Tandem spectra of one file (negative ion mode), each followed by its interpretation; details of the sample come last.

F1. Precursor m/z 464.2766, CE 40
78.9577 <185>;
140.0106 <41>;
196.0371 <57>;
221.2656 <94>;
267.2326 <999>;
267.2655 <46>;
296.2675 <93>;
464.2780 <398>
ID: Lipid: LPE 17:1 (C22H44NO7P, [M-H]-). Double-bond position and branching are not determined. Retention time: 5.4 min.
Peak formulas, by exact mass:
- 78.9577 = O3P-
- 140.0106 = C2H7NO4P-
- 196.0371 = C5H11NO5P-
- 267.2326 = C17H31O2- (loss of C5H12NO5P)
- 464.2780 = C22H43NO7P- (precursor)

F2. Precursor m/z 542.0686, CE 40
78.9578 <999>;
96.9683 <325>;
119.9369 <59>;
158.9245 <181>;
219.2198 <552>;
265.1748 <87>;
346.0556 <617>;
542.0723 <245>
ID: Likely formula C15H23N5O13P2 ([M-H]-, ion C15H22N5O13P2-). Class: Purine nucleotides. Retention time: 1.8 min.
Peak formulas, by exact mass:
- 78.9578 = O3P-
- 96.9683 = H2O4P-
- 542.0723 = C15H22N5O13P2- (precursor)

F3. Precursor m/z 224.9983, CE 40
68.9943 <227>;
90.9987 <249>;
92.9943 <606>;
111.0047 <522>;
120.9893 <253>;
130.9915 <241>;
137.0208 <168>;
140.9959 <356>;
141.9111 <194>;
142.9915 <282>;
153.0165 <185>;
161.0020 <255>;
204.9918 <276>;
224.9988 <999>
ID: Ion formula C5H3F6O3-; adduct and structure open. Retention time: 5.2 min.
Peak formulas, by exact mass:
- 68.9943 = CF3- (loss of C4H3F3O3)
- 90.9987 = C3HF2O- (loss of C2H2F4O2)
- 92.9943 = C3F3- (loss of C2H3F3O3)
- 111.0047 = C3H2F3O- (loss of C2HF3O2)
- 120.9893 = C4F3O- (loss of CH3F3O2)
- 130.9915 = C3F5- (loss of C2H3FO3)
- 140.9959 = C4HF4O- (loss of CH2F2O2)
- 142.9915 = C4F5- (loss of CH3FO3)
- 161.0020 = C4H2F5O- (loss of CHFO2)
- 204.9918 = C5H2F5O3- (loss of HF)
- 224.9988 = C5H3F6O3- (precursor)

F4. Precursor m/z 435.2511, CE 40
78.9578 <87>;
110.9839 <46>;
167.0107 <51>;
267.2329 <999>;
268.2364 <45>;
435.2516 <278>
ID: [M-H]- of LPA 18:1, C21H41O7P. Retention time: 5.3 min.
Peak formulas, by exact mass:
- 78.9578 = O3P-
- 110.9839 = CH4O4P-
- 167.0107 = C4H8O5P-
- 267.2329 = C17H31O2- (loss of C4H9O5P)
- 435.2516 = C21H40O7P- (precursor)

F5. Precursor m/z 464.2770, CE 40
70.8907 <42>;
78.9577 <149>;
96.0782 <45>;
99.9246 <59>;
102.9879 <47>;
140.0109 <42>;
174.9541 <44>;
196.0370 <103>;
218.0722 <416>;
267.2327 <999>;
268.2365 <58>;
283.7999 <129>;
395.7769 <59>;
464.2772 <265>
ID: Lipid: LPE 17:1 (C22H44NO7P, [M-H]-). The chain is known only by its carbons and double bonds. Retention time: 1.2 min.
Peak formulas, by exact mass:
- 78.9577 = O3P-
- 140.0109 = C2H7NO4P-
- 196.0370 = C5H11NO5P-
- 267.2327 = C17H31O2- (loss of C5H12NO5P)
- 464.2772 = C22H43NO7P- (precursor)

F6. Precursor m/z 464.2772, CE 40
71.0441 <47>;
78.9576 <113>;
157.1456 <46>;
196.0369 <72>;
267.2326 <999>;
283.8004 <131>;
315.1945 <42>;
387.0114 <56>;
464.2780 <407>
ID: [M-H]- of LPE 17:1, C22H44NO7P (rule-based lipid annotation). Retention time: 1.7 min.
Peak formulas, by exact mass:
- 78.9576 = O3P-
- 196.0369 = C5H11NO5P-
- 267.2326 = C17H31O2- (loss of C5H12NO5P)
- 464.2780 = C22H43NO7P- (precursor)

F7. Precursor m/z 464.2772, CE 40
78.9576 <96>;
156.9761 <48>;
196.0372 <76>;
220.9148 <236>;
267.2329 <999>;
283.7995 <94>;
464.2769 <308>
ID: LPE 17:1, C22H44NO7P, [M-H]-; lysophosphatidylethanolamine by its class-specific fragments. Retention time: 2.1 min.
Peak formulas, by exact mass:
- 78.9576 = O3P-
- 196.0372 = C5H11NO5P-
- 267.2329 = C17H31O2- (loss of C5H12NO5P)
- 464.2769 = C22H43NO7P- (precursor)

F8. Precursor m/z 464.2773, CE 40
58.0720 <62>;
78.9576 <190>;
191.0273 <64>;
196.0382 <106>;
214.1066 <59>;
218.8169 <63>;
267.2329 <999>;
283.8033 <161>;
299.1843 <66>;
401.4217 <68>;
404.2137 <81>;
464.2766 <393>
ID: Fragments are those of a lysophosphatidylethanolamine. Mass fits LPE 17:1, C22H44NO7P, as [M-H]-. Retention time: 2.6 min.
Peak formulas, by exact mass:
- 78.9576 = O3P-
- 214.1066 = C10H16NO4-
- 267.2329 = C17H31O2- (loss of C5H12NO5P)
- 464.2766 = C22H43NO7P- (precursor)

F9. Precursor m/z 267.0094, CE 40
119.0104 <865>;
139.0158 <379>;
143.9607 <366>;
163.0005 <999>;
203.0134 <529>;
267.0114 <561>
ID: Ion formula C7H5F6O4-; adduct and structure open. Retention time: 5.0 min.
Peak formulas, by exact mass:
- 119.0104 = C5H2F3- (loss of C2H3F3O4)
- 203.0134 = C6H4F5O2- (loss of CHFO2)
- 267.0114 = C7H5F6O4- (precursor)

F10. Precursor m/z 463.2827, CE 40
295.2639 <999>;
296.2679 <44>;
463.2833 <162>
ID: Likely formula C23H45O7P ([M-H]-, ion C23H44O7P-). Class: Glycerophospholipids. Retention time: 5.6 min.
Peak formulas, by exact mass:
- 295.2639 = C19H35O2- (loss of C4H9O5P)
- 463.2833 = C23H44O7P- (precursor)

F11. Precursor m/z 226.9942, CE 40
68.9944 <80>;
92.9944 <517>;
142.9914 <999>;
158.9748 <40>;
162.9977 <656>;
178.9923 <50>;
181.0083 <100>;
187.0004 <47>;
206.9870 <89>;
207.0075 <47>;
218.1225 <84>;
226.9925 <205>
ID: Ion formula C5H2F7O2-; adduct and structure open. Retention time: 5.6 min.
Peak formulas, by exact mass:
- 68.9944 = CF3- (loss of C4H2F4O2)
- 92.9944 = C3F3- (loss of C2H2F4O2)
- 142.9914 = C4F5- (loss of CH2F2O2)
- 162.9977 = C4HF6- (loss of CHFO2)
- 178.9923 = C4HF6O- (loss of CHFO)
- 206.9870 = C5HF6O2- (loss of HF)
- 226.9925 = C5H2F7O2- (precursor)

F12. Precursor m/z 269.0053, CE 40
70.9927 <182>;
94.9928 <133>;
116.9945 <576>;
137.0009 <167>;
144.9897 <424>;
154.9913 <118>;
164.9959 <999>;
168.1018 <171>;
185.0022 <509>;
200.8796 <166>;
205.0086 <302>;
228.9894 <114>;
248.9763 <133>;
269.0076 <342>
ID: Ion formula C7H4F7O3-; adduct and structure open. Retention time: 5.4 min.
Peak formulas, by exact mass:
- 70.9927 = C3FO- (loss of C4H4F6O2)
- 116.9945 = C5F3- (loss of C2H4F4O3)
- 154.9913 = C5F5- (loss of C2H4F2O3)
- 164.9959 = C6HF4O- (loss of CH3F3O2)
- 205.0086 = C6H3F6O- (loss of CHFO2)

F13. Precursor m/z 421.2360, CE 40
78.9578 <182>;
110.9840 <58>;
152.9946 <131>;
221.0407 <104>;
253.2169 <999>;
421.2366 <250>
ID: Likely formula C20H39O7P ([M-H]-, ion C20H38O7P-). Class: Glycerophospholipids. Retention time: 5.2 min.
Candidates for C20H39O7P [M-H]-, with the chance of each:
- CCCCCCC=CCCCCCCCC(=O)OCC(O)COP(=O)(O)OC (in silico), p=0.17
- CCCCCCC=CCCCCCCCC(=O)OC(CO)COP(=O)(O)OC (in silico), p=0.04
- none of these, p=0.79
Peak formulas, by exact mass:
- 78.9578 = O3P-
- 110.9840 = CH4O4P-
- 152.9946 = C3H6O5P-
- 253.2169 = C16H29O2- (loss of C4H9O5P)
- 421.2366 = C20H38O7P- (precursor)

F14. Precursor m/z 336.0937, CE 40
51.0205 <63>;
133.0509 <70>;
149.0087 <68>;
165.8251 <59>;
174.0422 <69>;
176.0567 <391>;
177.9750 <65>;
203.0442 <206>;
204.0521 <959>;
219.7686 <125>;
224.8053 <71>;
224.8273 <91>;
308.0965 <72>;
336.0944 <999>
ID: Likely formula C13H15N5O6 ([M-H]-, ion C13H14N5O6-). Class: Purine nucleosides. Retention time: 5.1 min.
Peak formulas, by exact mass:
- 203.0442 = C10H7N2O3- (loss of C3H7N3O3)
- 204.0521 = C8H6N5O2- (loss of C5H8O4)
- 308.0965 = C12H14N5O5- (loss of CO)
- 336.0944 = C13H14N5O6- (precursor)

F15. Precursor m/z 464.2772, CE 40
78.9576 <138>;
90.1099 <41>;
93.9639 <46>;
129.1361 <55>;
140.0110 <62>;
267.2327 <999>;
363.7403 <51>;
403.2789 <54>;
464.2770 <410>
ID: lysophosphatidylethanolamine; LPE 17:1; C22H44NO7P; [M-H]-. The chain is known only by its carbons and double bonds. Retention time: 4.9 min.
Peak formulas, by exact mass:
- 78.9576 = O3P-
- 140.0110 = C2H7NO4P-
- 267.2327 = C17H31O2- (loss of C5H12NO5P)
- 464.2770 = C22H43NO7P- (precursor)

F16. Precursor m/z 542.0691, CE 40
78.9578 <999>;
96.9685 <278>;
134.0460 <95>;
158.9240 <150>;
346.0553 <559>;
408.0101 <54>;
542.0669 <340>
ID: Likely formula C15H23N5O13P2 ([M-H]-, ion C15H22N5O13P2-). Class: Purine nucleotides. Retention time: 1.6 min.
Peak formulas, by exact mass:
- 78.9578 = O3P-
- 96.9685 = H2O4P-
- 542.0669 = C15H22N5O13P2- (precursor)

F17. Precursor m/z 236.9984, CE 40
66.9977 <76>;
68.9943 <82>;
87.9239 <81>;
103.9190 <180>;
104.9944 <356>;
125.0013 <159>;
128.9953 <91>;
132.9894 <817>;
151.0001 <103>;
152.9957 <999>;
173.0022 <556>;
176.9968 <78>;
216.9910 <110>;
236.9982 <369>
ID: Ion formula C6H3F6O3-; adduct and structure open. Retention time: 5.4 min.
Peak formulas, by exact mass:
- 66.9977 = C4F- (loss of C2H3F5O3)
- 68.9943 = CF3- (loss of C5H3F3O3)
- 104.9944 = C4F3- (loss of C2H3F3O3)
- 132.9894 = C5F3O- (loss of CH3F3O2)
- 151.0001 = C5H2F3O2- (loss of CHF3O)
- 152.9957 = C5HF4O- (loss of CH2F2O2)
- 173.0022 = C5H2F5O- (loss of CHFO2)
- 176.9968 = C4H2F5O2- (loss of C2HFO)
- 216.9910 = C6H2F5O3- (loss of HF)
- 236.9982 = C6H3F6O3- (precursor)

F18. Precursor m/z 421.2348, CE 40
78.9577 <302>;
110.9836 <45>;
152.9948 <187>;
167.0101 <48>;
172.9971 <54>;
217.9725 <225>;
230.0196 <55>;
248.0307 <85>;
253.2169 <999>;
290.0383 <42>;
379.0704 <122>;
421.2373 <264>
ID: Likely formula C20H39O7P ([M-H]-, ion C20H38O7P-). Class: Glycerophospholipids. Retention time: 5.3 min.
Candidates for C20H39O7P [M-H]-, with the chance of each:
- CCCCCCC=CCCCCCCCC(=O)OCC(O)COP(=O)(O)OC (in silico), p=0.17
- CCCCCCC=CCCCCCCCC(=O)OC(CO)COP(=O)(O)OC (in silico), p=0.04
- none of these, p=0.79
Peak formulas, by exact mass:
- 78.9577 = O3P-
- 110.9836 = CH4O4P-
- 152.9948 = C3H6O5P-
- 167.0101 = C4H8O5P-
- 253.2169 = C16H29O2- (loss of C4H9O5P)
- 421.2373 = C20H38O7P- (precursor)

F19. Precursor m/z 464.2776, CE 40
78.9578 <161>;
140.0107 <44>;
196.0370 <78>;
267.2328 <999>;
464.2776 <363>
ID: [M-H]- of LPE 17:1, C22H44NO7P (rule-based lipid annotation). Retention time: 5.2 min.
Peak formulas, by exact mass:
- 78.9578 = O3P-
- 140.0107 = C2H7NO4P-
- 196.0370 = C5H11NO5P-
- 267.2328 = C17H31O2- (loss of C5H12NO5P)
- 464.2776 = C22H43NO7P- (precursor)

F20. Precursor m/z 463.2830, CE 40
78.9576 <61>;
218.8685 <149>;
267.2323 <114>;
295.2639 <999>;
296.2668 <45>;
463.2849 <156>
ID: Likely formula C23H45O7P ([M-H]-, ion C23H44O7P-). Class: Glycerophospholipids. Retention time: 5.5 min.
Peak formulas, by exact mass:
- 78.9576 = O3P-
- 267.2323 = C17H31O2- (loss of C6H13O5P)
- 295.2639 = C19H35O2- (loss of C4H9O5P)
- 463.2849 = C23H44O7P- (precursor)

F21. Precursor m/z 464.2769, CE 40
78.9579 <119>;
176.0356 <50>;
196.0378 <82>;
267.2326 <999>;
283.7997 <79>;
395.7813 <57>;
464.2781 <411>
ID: Fragments are those of a lysophosphatidylethanolamine. Mass fits LPE 17:1, C22H44NO7P, as [M-H]-. Retention time: 1.9 min.
Peak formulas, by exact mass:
- 78.9579 = O3P-
- 196.0378 = C5H11NO5P-
- 267.2326 = C17H31O2- (loss of C5H12NO5P)
- 464.2781 = C22H43NO7P- (precursor)

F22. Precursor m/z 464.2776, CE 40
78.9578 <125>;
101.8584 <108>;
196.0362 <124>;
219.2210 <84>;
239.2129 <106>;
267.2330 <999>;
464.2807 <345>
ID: [M-H]- of LPE 17:1, C22H44NO7P (rule-based lipid annotation). Retention time: 3.8 min.
Peak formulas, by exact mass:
- 78.9578 = O3P-
- 196.0362 = C5H11NO5P-
- 267.2330 = C17H31O2- (loss of C5H12NO5P)
- 464.2807 = C22H43NO7P- (precursor)

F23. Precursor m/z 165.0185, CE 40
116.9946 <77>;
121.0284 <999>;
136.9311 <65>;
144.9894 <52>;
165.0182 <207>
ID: Likely formula C8H6O4 ([M-H]-, ion C8H5O4-). Retention time: 5.5 min.
Candidates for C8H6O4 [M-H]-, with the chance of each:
- Terephthalic acid, O=C(O)c1ccc(C(=O)O)cc1, p=0.28
- none of these, p=0.72
Peak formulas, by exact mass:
- 121.0284 = C7H5O2- (loss of CO2)
- 165.0182 = C8H5O4- (precursor)

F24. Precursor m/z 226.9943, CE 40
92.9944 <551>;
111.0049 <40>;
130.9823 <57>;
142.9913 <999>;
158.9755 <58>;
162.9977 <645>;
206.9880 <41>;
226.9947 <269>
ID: Ion formula C5H2F7O2-; adduct and structure open. Retention time: 5.4 min.
Peak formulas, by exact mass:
- 92.9944 = C3F3- (loss of C2H2F4O2)
- 111.0049 = C3H2F3O- (loss of C2F4O)
- 142.9913 = C4F5- (loss of CH2F2O2)
- 162.9977 = C4HF6- (loss of CHFO2)
- 206.9880 = C5HF6O2- (loss of HF)
- 226.9947 = C5H2F7O2- (precursor)

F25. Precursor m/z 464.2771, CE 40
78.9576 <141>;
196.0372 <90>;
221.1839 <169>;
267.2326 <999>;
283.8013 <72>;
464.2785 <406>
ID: lysophosphatidylethanolamine; LPE 17:1; C22H44NO7P; [M-H]-. Retention time: 1.5 min.
Peak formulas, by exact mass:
- 78.9576 = O3P-
- 196.0372 = C5H11NO5P-
- 267.2326 = C17H31O2- (loss of C5H12NO5P)
- 464.2785 = C22H43NO7P- (precursor)

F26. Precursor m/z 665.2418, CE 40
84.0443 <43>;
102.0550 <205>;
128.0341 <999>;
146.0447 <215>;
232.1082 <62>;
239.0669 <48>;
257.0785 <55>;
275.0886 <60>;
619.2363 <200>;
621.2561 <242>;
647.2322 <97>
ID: The ion is best explained as C32H40F2N2O9P-. Retention time: 5.0 min.
Peak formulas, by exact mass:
- 84.0443 = C4H6NO-
- 102.0550 = C4H8NO2-
- 128.0341 = C5H6NO3-
- 146.0447 = C5H8NO4-
- 232.1082 = C10H19NO3P-
- 619.2363 = C31H38F2N2O7P- (loss of CH2O2)
- 647.2322 = C32H38F2N2O8P- (loss of H2O)

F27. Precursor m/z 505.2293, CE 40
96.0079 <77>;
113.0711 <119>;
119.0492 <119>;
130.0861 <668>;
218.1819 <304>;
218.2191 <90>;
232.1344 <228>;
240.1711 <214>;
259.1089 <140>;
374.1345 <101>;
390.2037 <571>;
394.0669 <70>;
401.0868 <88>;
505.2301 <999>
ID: Likely formula C24H34N4O8 ([M-H]-, ion C24H33N4O8-). Retention time: 5.6 min.
Peak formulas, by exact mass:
- 96.0079 = C4H2NO2-
- 113.0711 = C5H9N2O-
- 119.0492 = C8H7O-
- 130.0861 = C6H12NO2-
- 232.1344 = C14H18NO2-
- 240.1711 = C12H22N3O2-
- 259.1089 = C14H15N2O3-
- 374.1345 = C18H20N3O6- (loss of C6H13NO2)
- 505.2301 = C24H33N4O8- (precursor)

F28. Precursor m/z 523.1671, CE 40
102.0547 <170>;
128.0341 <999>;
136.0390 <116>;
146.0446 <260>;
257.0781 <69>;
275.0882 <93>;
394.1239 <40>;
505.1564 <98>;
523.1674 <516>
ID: Likely formula C22H28N4O11 ([M-H]-, ion C22H27N4O11-). Retention time: 5.0 min.
Candidates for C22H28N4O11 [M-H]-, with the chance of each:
- Nc1ccc(C(=O)NC(CCC(=O)NC(CCC(=O)NC(CCC(=O)O)C(=O)O)C(=O)O)C(=O)O)cc1, p=0.49
- Nc1ccc(C(=O)NC(CCC(=O)O)C(=O)NC(CCC(=O)O)C(=O)NC(CCC(=O)O)C(=O)O)cc1, p=0.03
- none of these, p=0.48
Peak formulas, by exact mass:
- 102.0547 = C4H8NO2-
- 128.0341 = C5H6NO3-
- 136.0390 = C7H6NO2-
- 146.0446 = C5H8NO4-
- 257.0781 = C10H13N2O6-
- 275.0882 = C10H15N2O7-
- 394.1239 = C17H20N3O8- (loss of C5H7NO3)
- 505.1564 = C22H25N4O10- (loss of H2O)
- 523.1674 = C22H27N4O11- (precursor)

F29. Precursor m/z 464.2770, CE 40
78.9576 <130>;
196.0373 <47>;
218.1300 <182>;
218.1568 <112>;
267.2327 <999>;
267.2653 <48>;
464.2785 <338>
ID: LPE 17:1, C22H44NO7P, [M-H]-; lysophosphatidylethanolamine by its class-specific fragments. The chain is known only by its carbons and double bonds. Retention time: 5.0 min.
Peak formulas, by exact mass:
- 78.9576 = O3P-
- 196.0373 = C5H11NO5P-
- 267.2327 = C17H31O2- (loss of C5H12NO5P)
- 464.2785 = C22H43NO7P- (precursor)

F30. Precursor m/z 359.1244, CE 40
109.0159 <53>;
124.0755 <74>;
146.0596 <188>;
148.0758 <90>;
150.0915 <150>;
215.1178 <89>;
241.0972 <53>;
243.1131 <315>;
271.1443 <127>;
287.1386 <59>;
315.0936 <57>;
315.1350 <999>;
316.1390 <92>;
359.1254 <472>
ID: Likely formula C18H20N2O6 ([M-H]-, ion C18H19N2O6-). Class: Tetrapyrroles and derivatives. Retention time: 5.5 min.
Candidates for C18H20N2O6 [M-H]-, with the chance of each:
- CC1=C(CCC(=O)O)C(=Cc2[nH]c(C=O)c(C)c2CCC(=O)O)NC1=O (in silico), p=0.12
- none of these, p=0.88
Peak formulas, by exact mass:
- 124.0755 = C7H10NO-
- 146.0596 = C9H8NO-
- 148.0758 = C9H10NO-
- 150.0915 = C9H12NO-
- 215.1178 = C13H15N2O- (loss of C5H4O5)
- 241.0972 = C14H13N2O2- (loss of C4H6O4)
- 243.1131 = C14H15N2O2- (loss of C4H4O4)
- 271.1443 = C16H19N2O2- (loss of C2O4)
- 287.1386 = C16H19N2O3- (loss of C2O3)
- 315.1350 = C17H19N2O4- (loss of CO2)
- 359.1254 = C18H19N2O6- (precursor)

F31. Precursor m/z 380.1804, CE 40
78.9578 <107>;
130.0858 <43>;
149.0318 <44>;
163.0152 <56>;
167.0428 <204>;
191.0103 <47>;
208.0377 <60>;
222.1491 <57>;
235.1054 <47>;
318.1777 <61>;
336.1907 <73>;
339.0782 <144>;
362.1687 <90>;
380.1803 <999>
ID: Likely formula C16H29N3O6 ([M+Na-2H]-, ion C16H27N3NaO6-). Another ion of the same compound would help confirm this. Retention time: 5.4 min.
Peak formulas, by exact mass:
- 130.0858 = C6H12NO2-
- 149.0318 = C5H6N2NaO2-
- 167.0428 = C5H8N2NaO3-
- 222.1491 = C13H20NO2- (loss of C3H7N2NaO4)
- 235.1054 = C10H16N2NaO3- (loss of C6H11NO3)
- 318.1777 = C15H25N3NaO3- (loss of CH2O3)
- 336.1907 = C15H27N3NaO4- (loss of CO2)
- 362.1687 = C16H25N3NaO5- (loss of H2O)
- 380.1803 = C16H27N3NaO6- (precursor)

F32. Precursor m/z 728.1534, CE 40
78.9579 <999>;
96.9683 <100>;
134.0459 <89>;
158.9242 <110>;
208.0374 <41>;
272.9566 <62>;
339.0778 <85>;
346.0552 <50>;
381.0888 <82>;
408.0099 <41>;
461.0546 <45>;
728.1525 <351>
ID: Likely formula C23H37N7O14P2S ([M-H]-, ion C23H36N7O14P2S-). Class: Fatty Acyls. Retention time: 5.2 min.
Candidates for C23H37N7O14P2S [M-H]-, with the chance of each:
- 3'-dephospho-acetyl-coenzyme A, CC(=O)SCCNC(=O)CCNC(=O)C(O)C(C)(C)COP(=O)(O)OP(=O)(O)OCC1OC(n2cnc3c(N)ncnc32)C(O)C1O, p=0.43
- none of these, p=0.57
Peak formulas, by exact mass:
- 78.9579 = O3P-
- 96.9683 = H2O4P-
- 728.1525 = C23H36N7O14P2S- (precursor)

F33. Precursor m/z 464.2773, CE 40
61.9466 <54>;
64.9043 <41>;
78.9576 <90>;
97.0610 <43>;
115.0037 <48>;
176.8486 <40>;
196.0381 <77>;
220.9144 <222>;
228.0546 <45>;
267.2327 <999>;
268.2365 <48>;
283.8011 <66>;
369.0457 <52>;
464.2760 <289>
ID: [M-H]- of LPE 17:1, C22H44NO7P (rule-based lipid annotation). Double-bond position and branching are not determined. Retention time: 2.2 min.
Peak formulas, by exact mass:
- 78.9576 = O3P-
- 115.0037 = C4H3O4-
- 267.2327 = C17H31O2- (loss of C5H12NO5P)
- 464.2760 = C22H43NO7P- (precursor)

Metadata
Species: Edwardsiella tarda
Acquired on: Agilent 6470A
Strain: ATCC 15947
Time: 5 h
Material: Bacterial cells
Treatment: control (no arginine)
Medium: M9 minimal medium
Sample: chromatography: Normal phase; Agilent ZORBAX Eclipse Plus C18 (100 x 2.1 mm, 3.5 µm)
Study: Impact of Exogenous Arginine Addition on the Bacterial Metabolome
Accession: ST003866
